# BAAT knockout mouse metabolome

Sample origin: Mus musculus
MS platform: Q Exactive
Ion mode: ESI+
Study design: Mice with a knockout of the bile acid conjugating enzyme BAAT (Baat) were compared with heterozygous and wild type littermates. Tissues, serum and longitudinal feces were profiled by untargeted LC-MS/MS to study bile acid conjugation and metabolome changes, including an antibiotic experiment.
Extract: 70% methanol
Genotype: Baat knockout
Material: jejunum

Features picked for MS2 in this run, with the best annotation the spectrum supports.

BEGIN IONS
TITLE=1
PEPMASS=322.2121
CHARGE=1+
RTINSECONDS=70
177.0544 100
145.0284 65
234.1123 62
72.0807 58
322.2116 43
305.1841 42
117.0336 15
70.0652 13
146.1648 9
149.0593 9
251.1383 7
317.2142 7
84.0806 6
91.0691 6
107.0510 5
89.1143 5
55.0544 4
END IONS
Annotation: Likely formula C17H27N3O3 ([M+H]+, ion C17H28N3O3+).
Annotated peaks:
m/z 55.0544 C4H7+
m/z 70.0652 C4H8N+
m/z 72.0807 C4H10N+
m/z 84.0806 C5H10N+
m/z 117.0336 C8H5O+
m/z 145.0284 C9H5O2+
m/z 146.1648 C7H20N3+
m/z 149.0593 C9H9O2+
m/z 177.0544 C10H9O3+
m/z 234.1123 C13H16NO3+ loss of C4H12N2
m/z 251.1383 C13H19N2O3+ loss of C4H9N
m/z 322.2116 C17H28N3O3+ (precursor)
Ranked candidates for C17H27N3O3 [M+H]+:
COc1cc(C=CC(=O)NCCCNCCCCN)ccc1O (in silico): 0.18
COc1cc(C=CC(=O)NCCCCNCCCN)ccc1O: 0.16
none of these: 0.66

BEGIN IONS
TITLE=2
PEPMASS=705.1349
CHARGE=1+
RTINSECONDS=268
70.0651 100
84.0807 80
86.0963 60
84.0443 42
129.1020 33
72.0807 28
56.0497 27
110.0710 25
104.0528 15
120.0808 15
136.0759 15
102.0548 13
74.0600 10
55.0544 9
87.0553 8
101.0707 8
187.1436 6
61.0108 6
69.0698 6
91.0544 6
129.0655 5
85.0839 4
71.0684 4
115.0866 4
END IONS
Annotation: Formula only (level 4): C26H29FN4O16S, [M+H]+.
Annotated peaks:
m/z 55.0544 C4H7+
m/z 56.0497 C3H6N+
m/z 61.0108 C2H5S+
m/z 69.0698 C5H9+
m/z 70.0651 C4H8N+
m/z 72.0807 C4H10N+
m/z 74.0600 C3H8NO+
m/z 84.0443 C4H6NO+
m/z 84.0807 C5H10N+
m/z 86.0963 C5H12N+
m/z 87.0553 C3H7N2O+
m/z 101.0707 C4H9N2O+
m/z 102.0548 C4H8NO2+
m/z 104.0528 C4H10NS+
m/z 110.0710 C5H8N3+
m/z 115.0866 C5H11N2O+
m/z 120.0808 C8H10N+
m/z 129.0655 C5H9N2O2+
m/z 129.1020 C6H13N2O+
m/z 187.1436 C9H19N2O2+

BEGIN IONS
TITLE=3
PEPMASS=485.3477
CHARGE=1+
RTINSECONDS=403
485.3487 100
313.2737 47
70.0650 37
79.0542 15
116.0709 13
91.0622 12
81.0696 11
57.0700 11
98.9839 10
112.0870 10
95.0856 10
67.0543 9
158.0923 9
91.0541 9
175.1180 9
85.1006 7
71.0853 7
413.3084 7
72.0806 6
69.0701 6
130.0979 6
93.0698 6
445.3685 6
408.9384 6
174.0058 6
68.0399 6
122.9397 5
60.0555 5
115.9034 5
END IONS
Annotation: Composition C28H45N4O3+; not identified further. Class: Carboxylic acids and derivatives.
Annotated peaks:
m/z 57.0700 C4H9+
m/z 67.0543 C5H7+
m/z 69.0701 C5H9+
m/z 70.0650 C4H8N+
m/z 71.0853 C5H11+
m/z 72.0806 C4H10N+
m/z 79.0542 C6H7+
m/z 81.0696 C6H9+
m/z 85.1006 C6H13+
m/z 91.0541 C7H7+
m/z 93.0698 C7H9+
m/z 95.0856 C7H11+
m/z 112.0870 C5H10N3+
m/z 116.0709 C5H10NO2+
m/z 130.0979 C5H12N3O+
m/z 158.0923 C6H12N3O2+
m/z 175.1180 C6H15N4O2+
m/z 313.2737 C19H37O3+
m/z 485.3487 C28H45N4O3+ (precursor)

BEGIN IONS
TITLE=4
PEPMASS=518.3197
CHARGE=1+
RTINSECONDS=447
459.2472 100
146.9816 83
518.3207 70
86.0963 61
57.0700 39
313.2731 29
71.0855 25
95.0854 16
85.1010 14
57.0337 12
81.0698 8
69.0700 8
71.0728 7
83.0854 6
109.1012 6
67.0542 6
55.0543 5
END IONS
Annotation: Composition C24H50NNaO7P+; not identified further.
Annotated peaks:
m/z 55.0543 C4H7+
m/z 57.0337 C3H5O+
m/z 57.0700 C4H9+
m/z 67.0542 C5H7+
m/z 69.0700 C5H9+
m/z 71.0855 C5H11+
m/z 81.0698 C6H9+
m/z 83.0854 C6H11+
m/z 85.1010 C6H13+
m/z 86.0963 C5H12N+
m/z 95.0854 C7H11+
m/z 109.1012 C8H13+
m/z 146.9816 C2H5NaO4P+
m/z 313.2731 C19H37O3+
m/z 459.2472 C21H41NaO7P+ loss of C3H9N
m/z 518.3207 C24H50NNaO7P+ (precursor)

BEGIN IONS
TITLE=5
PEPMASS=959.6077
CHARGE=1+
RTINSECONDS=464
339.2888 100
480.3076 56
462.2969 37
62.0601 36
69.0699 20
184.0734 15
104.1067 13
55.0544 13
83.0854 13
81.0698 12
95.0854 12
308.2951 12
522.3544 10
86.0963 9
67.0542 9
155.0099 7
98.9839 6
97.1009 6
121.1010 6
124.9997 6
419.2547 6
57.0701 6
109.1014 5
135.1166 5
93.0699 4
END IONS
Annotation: Composition C46H93N2O14P2+; not identified further.
Annotated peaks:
m/z 55.0544 C4H7+
m/z 57.0701 C4H9+
m/z 62.0601 C2H8NO+
m/z 67.0542 C5H7+
m/z 69.0699 C5H9+
m/z 81.0698 C6H9+
m/z 83.0854 C6H11+
m/z 86.0963 C5H12N+
m/z 93.0699 C7H9+
m/z 95.0854 C7H11+
m/z 97.1009 C7H13+
m/z 98.9839 H4O4P+
m/z 104.1067 C5H14NO+
m/z 109.1014 C8H13+
m/z 121.1010 C9H13+
m/z 124.9997 C2H6O4P+
m/z 135.1166 C10H15+
m/z 155.0099 C3H8O5P+
m/z 184.0734 C5H15NO4P+
m/z 308.2951 C20H38NO+
m/z 339.2888 C21H39O3+
m/z 462.2969 C23H45NO6P+
m/z 480.3076 C23H47NO7P+

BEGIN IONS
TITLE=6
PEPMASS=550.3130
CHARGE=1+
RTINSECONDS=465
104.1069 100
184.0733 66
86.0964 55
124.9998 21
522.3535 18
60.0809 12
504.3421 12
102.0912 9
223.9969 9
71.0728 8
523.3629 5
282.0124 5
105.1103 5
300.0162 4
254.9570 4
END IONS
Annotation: Composition C26H49NO9P+; not identified further. Class: Glycerophospholipids.
Annotated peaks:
m/z 60.0809 C3H10N+
m/z 86.0964 C5H12N+
m/z 102.0912 C5H12NO+
m/z 104.1069 C5H14NO+
m/z 124.9998 C2H6O4P+
m/z 184.0733 C5H15NO4P+

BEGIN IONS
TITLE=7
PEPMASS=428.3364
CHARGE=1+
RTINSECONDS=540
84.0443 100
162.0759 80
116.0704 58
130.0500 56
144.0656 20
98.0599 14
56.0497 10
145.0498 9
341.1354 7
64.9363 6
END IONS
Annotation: Composition C24H46NO5+; not identified further. Class: Carboxylic acids and derivatives.
Annotated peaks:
m/z 56.0497 C3H6N+
m/z 84.0443 C4H6NO+
m/z 98.0599 C5H8NO+
m/z 116.0704 C5H10NO2+
m/z 130.0500 C5H8NO3+
m/z 144.0656 C6H10NO3+
m/z 145.0498 C6H9O4+
m/z 162.0759 C6H12NO4+
